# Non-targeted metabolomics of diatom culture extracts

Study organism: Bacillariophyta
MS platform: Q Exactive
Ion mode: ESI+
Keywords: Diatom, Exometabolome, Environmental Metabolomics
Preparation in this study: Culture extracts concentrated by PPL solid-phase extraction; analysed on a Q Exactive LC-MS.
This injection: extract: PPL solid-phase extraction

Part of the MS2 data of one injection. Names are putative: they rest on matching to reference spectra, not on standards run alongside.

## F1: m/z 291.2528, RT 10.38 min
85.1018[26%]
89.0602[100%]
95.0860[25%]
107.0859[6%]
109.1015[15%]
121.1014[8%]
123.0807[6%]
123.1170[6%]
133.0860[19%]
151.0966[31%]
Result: C16H35O4+; most likely C16H34O4 as [M+H]+. No structure assigned. Likely class: Organooxygen compounds.
Possible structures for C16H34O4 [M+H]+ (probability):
  2-[2-(2-decoxyethoxy)ethoxy]ethanol, CCCCCCCCCCOCCOCCOCCO: 30%
  2-[2-[2-(8-methylnonoxy)ethoxy]ethoxy]ethanol, CC(C)CCCCCCCOCCOCCOCCO: 16%
  2-[2-[2-(7-methylnonoxy)ethoxy]ethoxy]ethanol, CCC(C)CCCCCCOCCOCCOCCO: 6%
  2-[2-[2-(3-methylnonoxy)ethoxy]ethoxy]ethanol, CCCCCCC(C)CCOCCOCCOCCO: 6%
  other: 42%
Annotated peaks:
  m/z 85.1018 C6H13+
  m/z 95.0860 C7H11+
  m/z 107.0859 C8H11+
  m/z 109.1015 C8H13+
  m/z 123.1170 C9H15+
  m/z 151.0966 C6H15O4+

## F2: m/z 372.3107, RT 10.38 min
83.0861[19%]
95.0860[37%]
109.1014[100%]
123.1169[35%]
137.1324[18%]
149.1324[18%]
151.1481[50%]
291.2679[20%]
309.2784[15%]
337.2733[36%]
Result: C21H42NO4+; most likely C21H38O4 as [M+NH4]+. No structure assigned.
Annotated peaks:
  m/z 83.0861 C6H11+
  m/z 95.0860 C7H11+
  m/z 109.1014 C8H13+
  m/z 123.1169 C9H15+
  m/z 137.1324 C10H17+
  m/z 149.1324 C11H17+
  m/z 151.1481 C11H19+

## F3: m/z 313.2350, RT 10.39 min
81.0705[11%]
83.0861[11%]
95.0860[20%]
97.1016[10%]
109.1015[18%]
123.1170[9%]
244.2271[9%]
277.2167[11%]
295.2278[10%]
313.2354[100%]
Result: C16H34NaO4+; most likely C16H34O4 as [M+Na]+. No structure assigned. Likely class: Organooxygen compounds. This ion alone may not settle the call.
Annotated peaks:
  m/z 81.0705 C6H9+
  m/z 83.0861 C6H11+
  m/z 95.0860 C7H11+
  m/z 97.1016 C7H13+
  m/z 109.1015 C8H13+
  m/z 123.1170 C9H15+
  m/z 313.2354 C16H34NaO4+ (precursor)

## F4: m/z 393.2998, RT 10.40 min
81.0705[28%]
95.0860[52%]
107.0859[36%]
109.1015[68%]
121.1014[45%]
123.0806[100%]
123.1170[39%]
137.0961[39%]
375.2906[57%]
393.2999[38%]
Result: The ion is C24H41O4+.
Annotated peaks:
  m/z 81.0705 C6H9+
  m/z 95.0860 C7H11+
  m/z 107.0859 C8H11+
  m/z 109.1015 C8H13+
  m/z 123.1170 C9H15+
  m/z 137.0961 C9H13O+
  m/z 375.2906 C24H39O3+ loss of H2O
  m/z 393.2999 C24H41O4+ (precursor)

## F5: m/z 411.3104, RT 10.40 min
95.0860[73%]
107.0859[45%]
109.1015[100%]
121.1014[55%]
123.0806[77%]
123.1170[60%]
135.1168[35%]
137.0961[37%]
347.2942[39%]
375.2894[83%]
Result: C24H43O5+; most likely C24H42O5 as [M+H]+. No structure assigned.
Annotated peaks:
  m/z 95.0860 C7H11+
  m/z 107.0859 C8H11+
  m/z 109.1015 C8H13+
  m/z 123.1170 C9H15+
  m/z 135.1168 C10H15+
  m/z 137.0961 C9H13O+
  m/z 375.2894 C24H39O3+ loss of 2 H2O

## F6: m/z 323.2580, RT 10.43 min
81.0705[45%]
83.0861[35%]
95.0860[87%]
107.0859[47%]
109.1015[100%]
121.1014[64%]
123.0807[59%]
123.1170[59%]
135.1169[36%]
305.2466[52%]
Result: The ion is C20H35O3+.
Annotated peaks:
  m/z 81.0705 C6H9+
  m/z 83.0861 C6H11+
  m/z 95.0860 C7H11+
  m/z 107.0859 C8H11+
  m/z 109.1015 C8H13+
  m/z 123.1170 C9H15+
  m/z 135.1169 C10H15+

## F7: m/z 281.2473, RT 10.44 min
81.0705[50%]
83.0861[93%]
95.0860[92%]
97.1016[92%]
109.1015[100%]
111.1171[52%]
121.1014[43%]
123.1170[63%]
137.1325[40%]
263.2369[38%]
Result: The ion is C18H33O2+. Likely class: Fatty Acyls.
Annotated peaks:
  m/z 81.0705 C6H9+
  m/z 83.0861 C6H11+
  m/z 95.0860 C7H11+
  m/z 97.1016 C7H13+
  m/z 109.1015 C8H13+
  m/z 111.1171 C8H15+
  m/z 123.1170 C9H15+
  m/z 137.1325 C10H17+
  m/z 263.2369 C18H31O+ loss of H2O

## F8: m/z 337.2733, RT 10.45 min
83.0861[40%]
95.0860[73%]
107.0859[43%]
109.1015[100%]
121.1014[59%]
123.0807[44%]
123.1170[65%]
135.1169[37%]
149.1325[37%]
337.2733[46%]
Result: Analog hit: MG 16:1 | [M+H-H2O]+ | delta +26.0157 | +C2H2. Ion formula C21H37O3+. Likely change: C2H2 more (two carbons and a double bond). Treat the relationship as a lead only. May be an in-source fragment of F2.
Annotated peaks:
  m/z 83.0861 C6H11+
  m/z 95.0860 C7H11+
  m/z 107.0859 C8H11+
  m/z 109.1015 C8H13+
  m/z 123.1170 C9H15+
  m/z 135.1169 C10H15+
  m/z 149.1325 C11H17+
  m/z 337.2733 C21H37O3+ (precursor)

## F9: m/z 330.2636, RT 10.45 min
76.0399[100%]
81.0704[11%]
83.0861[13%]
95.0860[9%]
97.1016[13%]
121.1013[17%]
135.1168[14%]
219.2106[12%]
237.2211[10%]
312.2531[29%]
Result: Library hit: 3-hydroxyhexadecanoyl glycine; C18H35NO4; [M+H]+; CCCCCCCCCCCCCC(O)CC(=O)NCC(=O)O. Chain, branch and double-bond positions are not determined.
Annotated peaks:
  m/z 76.0399 C2H6NO2+
  m/z 81.0704 C6H9+
  m/z 83.0861 C6H11+
  m/z 95.0860 C7H11+
  m/z 97.1016 C7H13+
  m/z 135.1168 C10H15+
  m/z 219.2106 C16H27+

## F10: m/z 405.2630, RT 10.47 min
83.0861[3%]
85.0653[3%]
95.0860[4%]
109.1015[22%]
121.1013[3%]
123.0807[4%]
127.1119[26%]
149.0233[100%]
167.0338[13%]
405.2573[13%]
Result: C24H37O5+; most likely C24H36O5 as [M+H]+. No structure assigned. Likely class: Benzene and substituted derivatives.
Possible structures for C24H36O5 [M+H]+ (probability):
  2-O-octanoyl 1-O-octyl benzene-1,2-dicarboxylate, CCCCCCCCOC(=O)c1ccccc1C(=O)OC(=O)CCCCCCC: 7%
  CCCCC(CC)COC(=O)c1ccccc1C(=O)OCC(CC)CCC(C)=O (in silico): 5%
  CCCCCCCCOC(=O)c1ccccc1C(=O)OCCCCCCCC=O (in silico): 3%
  other: 85%
Annotated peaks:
  m/z 109.1015 C8H13+
  m/z 127.1119 C8H15O+
  m/z 149.0233 C8H5O3+
  m/z 167.0338 C8H7O4+

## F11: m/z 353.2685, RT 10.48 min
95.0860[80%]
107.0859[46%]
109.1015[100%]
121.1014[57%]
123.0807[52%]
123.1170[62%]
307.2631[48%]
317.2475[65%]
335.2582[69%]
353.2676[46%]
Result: The ion is C21H37O4+.
Annotated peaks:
  m/z 95.0860 C7H11+
  m/z 107.0859 C8H11+
  m/z 109.1015 C8H13+
  m/z 123.1170 C9H15+
  m/z 317.2475 C21H33O2+ loss of 2 H2O
  m/z 335.2582 C21H35O3+ loss of H2O
  m/z 353.2676 C21H37O4+ (precursor)

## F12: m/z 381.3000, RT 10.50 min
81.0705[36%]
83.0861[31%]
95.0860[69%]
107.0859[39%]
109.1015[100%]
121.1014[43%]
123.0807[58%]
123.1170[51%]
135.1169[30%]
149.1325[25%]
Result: The ion is C23H41O4+.
Annotated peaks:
  m/z 81.0705 C6H9+
  m/z 83.0861 C6H11+
  m/z 95.0860 C7H11+
  m/z 107.0859 C8H11+
  m/z 109.1015 C8H13+
  m/z 123.1170 C9H15+
  m/z 135.1169 C10H15+
  m/z 149.1325 C11H17+

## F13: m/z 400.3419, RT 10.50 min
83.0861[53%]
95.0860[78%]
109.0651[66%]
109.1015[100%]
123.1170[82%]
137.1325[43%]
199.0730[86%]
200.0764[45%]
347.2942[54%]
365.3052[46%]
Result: C23H46NO4+; most likely C23H42O4 as [M+NH4]+. No structure assigned.
Annotated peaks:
  m/z 83.0861 C6H11+
  m/z 95.0860 C7H11+
  m/z 109.0651 C7H9O+
  m/z 109.1015 C8H13+
  m/z 123.1170 C9H15+
  m/z 137.1325 C10H17+
  m/z 365.3052 C23H41O3+ loss of H2O + NH3

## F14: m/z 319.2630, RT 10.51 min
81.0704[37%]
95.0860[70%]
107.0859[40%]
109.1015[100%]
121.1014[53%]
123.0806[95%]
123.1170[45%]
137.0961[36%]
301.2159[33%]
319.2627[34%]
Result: The ion is C21H35O2+.
Annotated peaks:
  m/z 81.0704 C6H9+
  m/z 95.0860 C7H11+
  m/z 107.0859 C8H11+
  m/z 109.1015 C8H13+
  m/z 123.1170 C9H15+
  m/z 137.0961 C9H13O+
  m/z 319.2627 C21H35O2+ (precursor)

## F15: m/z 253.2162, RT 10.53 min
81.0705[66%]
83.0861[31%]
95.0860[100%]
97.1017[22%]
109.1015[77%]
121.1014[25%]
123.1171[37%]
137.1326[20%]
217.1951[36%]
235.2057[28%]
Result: Level 3: related to FA 20:2, with -C4H8 (-56.0626 Da). That gives C16H28O2 ([M+H]+). Suggests C4H8 fewer (shorter chain).
Annotated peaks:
  m/z 81.0705 C6H9+
  m/z 83.0861 C6H11+
  m/z 95.0860 C7H11+
  m/z 97.1017 C7H13+
  m/z 109.1015 C8H13+
  m/z 123.1171 C9H15+
  m/z 137.1326 C10H17+
  m/z 217.1951 C16H25+ loss of 2 H2O
  m/z 235.2057 C16H27O+ loss of H2O

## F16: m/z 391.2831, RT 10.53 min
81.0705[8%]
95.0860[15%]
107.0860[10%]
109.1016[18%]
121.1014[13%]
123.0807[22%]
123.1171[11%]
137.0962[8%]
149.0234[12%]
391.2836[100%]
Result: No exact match. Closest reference: 6-Oxocativic acid, CC1=CC(=O)C2C(C)(C)CCCC2(C)C1CCC(C)CC(=O)O ([M+H]+ 321.2424), shifted by +70.0419 (+C4H6O). That gives C24H38O4 ([M+H]+). Treat the relationship as a lead only.
Annotated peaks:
  m/z 81.0705 C6H9+
  m/z 95.0860 C7H11+
  m/z 107.0860 C8H11+
  m/z 109.1016 C8H13+
  m/z 123.1171 C9H15+
  m/z 137.0962 C9H13O+
  m/z 391.2836 C24H39O4+ (precursor)

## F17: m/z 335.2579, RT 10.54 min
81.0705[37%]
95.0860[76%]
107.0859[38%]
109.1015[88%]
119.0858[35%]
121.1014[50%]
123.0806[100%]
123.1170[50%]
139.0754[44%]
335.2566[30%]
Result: The ion is C21H35O3+. Possibly an in-source product of F11.
Annotated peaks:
  m/z 81.0705 C6H9+
  m/z 95.0860 C7H11+
  m/z 107.0859 C8H11+
  m/z 109.1015 C8H13+
  m/z 119.0858 C9H11+
  m/z 123.1170 C9H15+
  m/z 139.0754 C8H11O2+
  m/z 335.2566 C21H35O3+ (precursor)

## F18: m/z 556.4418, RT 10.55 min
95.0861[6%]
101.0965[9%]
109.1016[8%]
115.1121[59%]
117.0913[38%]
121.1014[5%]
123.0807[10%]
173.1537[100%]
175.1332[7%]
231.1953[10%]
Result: C28H62NO9+; most likely C28H58O9 as [M+NH4]+. No structure assigned. Likely class: Organooxygen compounds.
Possible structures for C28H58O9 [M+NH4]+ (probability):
  CCCCOCC(C)OCC(C)OCC(C)OCC(C)OCC(C)OCC(C)OCC(C)OCC(C)O: 26%
  CCCCOC(C)COC(C)COC(C)COC(C)COC(C)COC(C)COC(C)COC(C)CO: 6%
  other: 68%
Annotated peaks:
  m/z 95.0861 C7H11+
  m/z 101.0965 C6H13O+
  m/z 109.1016 C8H13+
  m/z 115.1121 C7H15O+
  m/z 117.0913 C6H13O2+
  m/z 173.1537 C10H21O2+
  m/z 175.1332 C9H19O3+
  m/z 231.1953 C13H27O3+

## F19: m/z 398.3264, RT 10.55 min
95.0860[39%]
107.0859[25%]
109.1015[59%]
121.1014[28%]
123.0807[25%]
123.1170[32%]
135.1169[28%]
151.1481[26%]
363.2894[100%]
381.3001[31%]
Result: C23H44NO4+; most likely C23H40O4 as [M+NH4]+. No structure assigned.
Annotated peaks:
  m/z 95.0860 C7H11+
  m/z 107.0859 C8H11+
  m/z 109.1015 C8H13+
  m/z 123.1170 C9H15+
  m/z 135.1169 C10H15+
  m/z 151.1481 C11H19+
  m/z 363.2894 C23H39O3+ loss of H2O + NH3
  m/z 381.3001 C23H41O4+ loss of NH3

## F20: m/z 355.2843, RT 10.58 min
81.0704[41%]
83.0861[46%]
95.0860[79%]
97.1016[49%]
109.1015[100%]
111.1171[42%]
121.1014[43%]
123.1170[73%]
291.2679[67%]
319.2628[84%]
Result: The ion is C21H39O4+.
Annotated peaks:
  m/z 81.0704 C6H9+
  m/z 83.0861 C6H11+
  m/z 95.0860 C7H11+
  m/z 97.1016 C7H13+
  m/z 109.1015 C8H13+
  m/z 111.1171 C8H15+
  m/z 123.1170 C9H15+

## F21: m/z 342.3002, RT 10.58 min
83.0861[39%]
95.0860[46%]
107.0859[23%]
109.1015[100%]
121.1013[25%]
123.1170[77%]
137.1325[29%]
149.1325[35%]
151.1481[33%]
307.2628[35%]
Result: C20H40NO3+; most likely C20H36O3 as [M+NH4]+. No structure assigned.
Annotated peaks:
  m/z 83.0861 C6H11+
  m/z 95.0860 C7H11+
  m/z 107.0859 C8H11+
  m/z 109.1015 C8H13+
  m/z 123.1170 C9H15+
  m/z 137.1325 C10H17+
  m/z 149.1325 C11H17+
  m/z 151.1481 C11H19+

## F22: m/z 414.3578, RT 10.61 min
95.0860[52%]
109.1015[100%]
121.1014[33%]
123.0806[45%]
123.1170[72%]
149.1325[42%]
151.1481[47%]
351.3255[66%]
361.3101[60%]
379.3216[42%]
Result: C24H48NO4+; most likely C24H44O4 as [M+NH4]+. No structure assigned.
Annotated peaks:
  m/z 95.0860 C7H11+
  m/z 109.1015 C8H13+
  m/z 123.1170 C9H15+
  m/z 149.1325 C11H17+
  m/z 151.1481 C11H19+
  m/z 379.3216 C24H43O3+ loss of H2O + NH3

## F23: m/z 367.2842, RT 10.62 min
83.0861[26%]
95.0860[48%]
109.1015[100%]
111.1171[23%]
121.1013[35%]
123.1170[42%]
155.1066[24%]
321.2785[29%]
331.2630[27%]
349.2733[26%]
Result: The ion is C22H39O4+.
Annotated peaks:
  m/z 83.0861 C6H11+
  m/z 95.0860 C7H11+
  m/z 109.1015 C8H13+
  m/z 111.1171 C8H15+
  m/z 123.1170 C9H15+
  m/z 155.1066 C9H15O2+

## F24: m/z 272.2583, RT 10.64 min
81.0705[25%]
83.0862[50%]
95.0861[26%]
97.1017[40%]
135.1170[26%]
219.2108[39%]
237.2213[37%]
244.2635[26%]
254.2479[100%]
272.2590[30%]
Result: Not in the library, but it fragments like 16-hydroxypalmitic acid (O=C(O)CCCCCCCCCCCCCCCO) offset by -0.9840 = +HN -O. Likely C16H33NO2, observed as [M+H]+. Suggests O replaced by NH (such as acid to amide). Treat the relationship as a lead only.
Annotated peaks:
  m/z 81.0705 C6H9+
  m/z 83.0862 C6H11+
  m/z 95.0861 C7H11+
  m/z 97.1017 C7H13+
  m/z 135.1170 C10H15+
  m/z 219.2108 C16H27+ loss of 2 H2O + NH3
  m/z 237.2213 C16H29O+ loss of H2O + NH3
  m/z 254.2479 C16H32NO+ loss of H2O
  m/z 272.2590 C16H34NO2+ (precursor)

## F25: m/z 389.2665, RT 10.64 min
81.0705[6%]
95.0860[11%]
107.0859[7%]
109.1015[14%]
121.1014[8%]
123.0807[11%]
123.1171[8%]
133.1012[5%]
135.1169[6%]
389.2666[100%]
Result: The ion is C22H38NaO4+. This ion alone may not settle the call.
Annotated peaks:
  m/z 81.0705 C6H9+
  m/z 95.0860 C7H11+
  m/z 107.0859 C8H11+
  m/z 109.1015 C8H13+
  m/z 123.1171 C9H15+
  m/z 133.1012 C10H13+
  m/z 135.1169 C10H15+
  m/z 389.2666 C22H38NaO4+ (precursor)

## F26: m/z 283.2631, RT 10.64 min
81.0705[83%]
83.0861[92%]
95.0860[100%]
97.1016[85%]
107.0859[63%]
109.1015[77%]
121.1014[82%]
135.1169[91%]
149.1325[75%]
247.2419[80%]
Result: The ion is C18H35O2+.
Annotated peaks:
  m/z 81.0705 C6H9+
  m/z 83.0861 C6H11+
  m/z 95.0860 C7H11+
  m/z 97.1016 C7H13+
  m/z 107.0859 C8H11+
  m/z 109.1015 C8H13+
  m/z 135.1169 C10H15+
  m/z 149.1325 C11H17+
  m/z 247.2419 C18H31+ loss of 2 H2O

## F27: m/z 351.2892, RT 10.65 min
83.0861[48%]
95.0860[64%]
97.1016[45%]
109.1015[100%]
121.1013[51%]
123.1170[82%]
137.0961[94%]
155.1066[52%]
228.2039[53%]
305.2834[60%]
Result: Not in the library, but it fragments like FA 18:2 offset by +70.0419 = +C4H6O. Ion C22H39O3+, neutral C22H38O3. The scaffold is a hypothesis.
Annotated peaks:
  m/z 83.0861 C6H11+
  m/z 95.0860 C7H11+
  m/z 97.1016 C7H13+
  m/z 109.1015 C8H13+
  m/z 123.1170 C9H15+
  m/z 137.0961 C9H13O+

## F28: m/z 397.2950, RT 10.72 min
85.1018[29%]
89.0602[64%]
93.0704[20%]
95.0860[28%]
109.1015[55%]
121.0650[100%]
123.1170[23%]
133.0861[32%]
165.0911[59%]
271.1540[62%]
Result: C23H41O5+; most likely C23H40O5 as [M+H]+. No structure assigned.
Possible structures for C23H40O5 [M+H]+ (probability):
  nonoxynol 4, CCCCCCCCCc1ccc(OCCOCCOCCOCCO)cc1: 29%
  CCCCCCC(C)(C)c1ccc(OCCOCCOCCOCCO)cc1: 12%
  other: 59%
Annotated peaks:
  m/z 85.1018 C6H13+
  m/z 93.0704 C7H9+
  m/z 95.0860 C7H11+
  m/z 109.1015 C8H13+
  m/z 121.0650 C8H9O+
  m/z 123.1170 C9H15+
  m/z 165.0911 C10H13O2+
  m/z 271.1540 C14H23O5+

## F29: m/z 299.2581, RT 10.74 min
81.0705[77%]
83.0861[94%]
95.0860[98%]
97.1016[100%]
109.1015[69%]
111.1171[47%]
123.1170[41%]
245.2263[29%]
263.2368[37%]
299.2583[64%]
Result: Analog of FA 18:2; mass difference +18.0106, +H2O. That gives C18H35O3+. Most simply water added: a hydrated form, or a less dehydrated ion of the same compound, position undetermined. The scaffold is a hypothesis.
Annotated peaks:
  m/z 81.0705 C6H9+
  m/z 83.0861 C6H11+
  m/z 95.0860 C7H11+
  m/z 97.1016 C7H13+
  m/z 109.1015 C8H13+
  m/z 111.1171 C8H15+
  m/z 123.1170 C9H15+
  m/z 245.2263 C18H29+ loss of 3 H2O
  m/z 263.2368 C18H31O+ loss of 2 H2O
  m/z 299.2583 C18H35O3+ (precursor)

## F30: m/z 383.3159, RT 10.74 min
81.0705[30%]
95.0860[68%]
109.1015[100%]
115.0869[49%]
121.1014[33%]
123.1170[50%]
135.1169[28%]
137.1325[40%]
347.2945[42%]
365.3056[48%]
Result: The ion is C23H43O4+.
Annotated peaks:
  m/z 81.0705 C6H9+
  m/z 95.0860 C7H11+
  m/z 109.1015 C8H13+
  m/z 123.1170 C9H15+
  m/z 135.1169 C10H15+
  m/z 137.1325 C10H17+
  m/z 347.2945 C23H39O2+ loss of 2 H2O
  m/z 365.3056 C23H41O3+ loss of H2O

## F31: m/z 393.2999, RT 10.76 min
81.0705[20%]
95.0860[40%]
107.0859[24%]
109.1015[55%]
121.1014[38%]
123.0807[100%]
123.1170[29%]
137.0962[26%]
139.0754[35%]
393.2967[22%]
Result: The ion is C24H41O4+.
Annotated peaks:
  m/z 81.0705 C6H9+
  m/z 95.0860 C7H11+
  m/z 107.0859 C8H11+
  m/z 109.1015 C8H13+
  m/z 123.1170 C9H15+
  m/z 137.0962 C9H13O+
  m/z 139.0754 C8H11O2+
  m/z 393.2967 C24H41O4+ (precursor)

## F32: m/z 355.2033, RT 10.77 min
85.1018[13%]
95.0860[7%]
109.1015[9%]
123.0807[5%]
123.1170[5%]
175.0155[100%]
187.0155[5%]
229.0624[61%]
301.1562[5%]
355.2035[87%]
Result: C19H32O4P+; most likely C19H31O4P as [M+H]+. No structure assigned. Likely class: Organic phosphoric acids and derivatives.
Annotated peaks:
  m/z 85.1018 C6H13+
  m/z 95.0860 C7H11+
  m/z 109.1015 C8H13+
  m/z 123.1170 C9H15+
  m/z 175.0155 C6H8O4P+
  m/z 187.0155 C7H8O4P+
  m/z 229.0624 C10H14O4P+
  m/z 355.2035 C19H32O4P+ (precursor)

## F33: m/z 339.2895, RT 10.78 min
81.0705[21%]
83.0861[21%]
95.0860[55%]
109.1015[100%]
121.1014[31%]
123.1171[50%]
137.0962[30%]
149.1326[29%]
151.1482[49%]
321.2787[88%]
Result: The ion is C21H39O3+.
Annotated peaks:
  m/z 81.0705 C6H9+
  m/z 83.0861 C6H11+
  m/z 95.0860 C7H11+
  m/z 109.1015 C8H13+
  m/z 123.1171 C9H15+
  m/z 137.0962 C9H13O+
  m/z 149.1326 C11H17+
  m/z 151.1482 C11H19+

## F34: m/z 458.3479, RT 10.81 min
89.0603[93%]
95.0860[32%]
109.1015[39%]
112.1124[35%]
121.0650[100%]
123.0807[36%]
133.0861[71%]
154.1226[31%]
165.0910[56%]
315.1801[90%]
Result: The ion is C25H48NO6+.
Annotated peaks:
  m/z 95.0860 C7H11+
  m/z 109.1015 C8H13+
  m/z 121.0650 C8H9O+
  m/z 154.1226 C9H16NO+
  m/z 165.0910 C10H13O2+

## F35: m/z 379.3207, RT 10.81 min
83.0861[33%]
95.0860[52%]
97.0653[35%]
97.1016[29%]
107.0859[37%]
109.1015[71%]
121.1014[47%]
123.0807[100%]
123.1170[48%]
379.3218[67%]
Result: The ion is C24H43O3+.
Annotated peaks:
  m/z 83.0861 C6H11+
  m/z 95.0860 C7H11+
  m/z 97.0653 C6H9O+
  m/z 97.1016 C7H13+
  m/z 107.0859 C8H11+
  m/z 109.1015 C8H13+
  m/z 123.1170 C9H15+
  m/z 379.3218 C24H43O3+ (precursor)

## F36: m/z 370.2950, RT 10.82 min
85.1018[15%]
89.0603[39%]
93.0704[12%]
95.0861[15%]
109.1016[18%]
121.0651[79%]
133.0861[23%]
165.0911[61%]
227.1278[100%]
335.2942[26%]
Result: C21H40NO4+; most likely C21H36O4 as [M+NH4]+. No structure assigned. Likely class: Phenol ethers.
Possible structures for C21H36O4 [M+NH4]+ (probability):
  CCCCCCC(C)(C)c1ccc(OCCOCCOCCO)cc1: 29%
  other: 71%
Annotated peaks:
  m/z 85.1018 C6H13+
  m/z 93.0704 C7H9+
  m/z 95.0861 C7H11+
  m/z 109.1016 C8H13+
  m/z 121.0651 C8H9O+
  m/z 165.0911 C10H13O2+
  m/z 227.1278 C12H19O4+

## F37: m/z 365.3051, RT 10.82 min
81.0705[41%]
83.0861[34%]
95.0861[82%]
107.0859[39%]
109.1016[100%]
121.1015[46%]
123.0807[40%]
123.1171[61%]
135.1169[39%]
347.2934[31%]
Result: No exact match. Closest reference: FA 20:2 ([M+H]+ 309.2788), shifted by +56.0262 (+C3H4O). Formula C23H40O3, [M+H]+. The formula is firmer than the structure.
Annotated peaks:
  m/z 81.0705 C6H9+
  m/z 83.0861 C6H11+
  m/z 95.0861 C7H11+
  m/z 107.0859 C8H11+
  m/z 109.1016 C8H13+
  m/z 123.1171 C9H15+
  m/z 135.1169 C10H15+

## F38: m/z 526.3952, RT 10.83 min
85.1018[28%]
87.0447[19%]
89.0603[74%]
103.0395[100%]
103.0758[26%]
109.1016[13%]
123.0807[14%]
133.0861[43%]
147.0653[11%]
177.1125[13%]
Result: C26H56NO9+; most likely C26H52O9 as [M+NH4]+. No structure assigned.
Possible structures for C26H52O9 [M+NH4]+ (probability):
  CCCCCCCCCCCCOCCOCCOCCOCCOCCOCCOCC(=O)O: 18%
  other: 82%
Annotated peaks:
  m/z 85.1018 C6H13+
  m/z 87.0447 C4H7O2+
  m/z 89.0603 C4H9O2+
  m/z 103.0395 C4H7O3+
  m/z 103.0758 C5H11O2+
  m/z 109.1016 C8H13+
  m/z 133.0861 C6H13O3+
  m/z 147.0653 C6H11O4+
  m/z 177.1125 C8H17O4+
